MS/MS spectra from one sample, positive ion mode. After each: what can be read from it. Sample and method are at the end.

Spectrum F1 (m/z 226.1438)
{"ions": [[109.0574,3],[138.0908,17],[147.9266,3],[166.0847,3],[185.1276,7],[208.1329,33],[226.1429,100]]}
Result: C12H20NO3+; most likely C12H19NO3 as [M+H]+. No structure assigned. RT 38.6 min.
Peaks: 138.0908 = C8H12NO+ loss of C4H8O2; 166.0847 = C9H12NO2+ loss of C3H8O; 208.1329 = C12H18NO2+ loss of H2O; 226.1429 = C12H20NO3+ (precursor)

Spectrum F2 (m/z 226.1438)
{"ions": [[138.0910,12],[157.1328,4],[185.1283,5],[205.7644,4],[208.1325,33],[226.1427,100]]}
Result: C12H20NO3+; most likely C12H19NO3 as [M+H]+. No structure assigned. RT 38.6 min.
Peaks: 138.0910 = C8H12NO+ loss of C4H8O2; 208.1325 = C12H18NO2+ loss of H2O; 226.1427 = C12H20NO3+ (precursor)

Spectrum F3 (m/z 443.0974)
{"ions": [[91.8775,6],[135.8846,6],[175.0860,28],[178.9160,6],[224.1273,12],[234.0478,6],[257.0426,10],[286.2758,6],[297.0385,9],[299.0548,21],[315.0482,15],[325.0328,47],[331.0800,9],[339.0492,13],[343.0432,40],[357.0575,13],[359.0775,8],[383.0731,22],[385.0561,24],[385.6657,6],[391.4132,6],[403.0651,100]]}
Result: Ion formula C22H19O10+; adduct and structure open. RT 38.6 min.
Peaks: 257.0426 = C14H9O5+ loss of C8H10O5; 297.0385 = C16H9O6+ loss of C6H10O4; 299.0548 = C16H11O6+ loss of C6H8O4; 315.0482 = C16H11O7+ loss of C6H8O3; 325.0328 = C17H9O7+ loss of C5H10O3; 331.0800 = C17H15O7+ loss of C5H4O3; 339.0492 = C18H11O7+ loss of C4H8O3; 343.0432 = C17H11O8+ loss of C5H8O2; 357.0575 = C18H13O8+ loss of C4H6O2; 359.0775 = C18H15O8+ loss of C4H4O2; 383.0731 = C20H15O8+ loss of C2H4O2; 385.0561 = C19H13O9+ loss of C3H6O; 403.0651 = C19H15O10+ loss of C3H4

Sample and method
Organism or sample type: Streptomyces coelicolor
Mass spectrometer: Diones UltiMate 3000
Preparation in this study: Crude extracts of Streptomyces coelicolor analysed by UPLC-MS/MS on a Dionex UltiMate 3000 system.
Project: Streptomyces data August 2019
Repository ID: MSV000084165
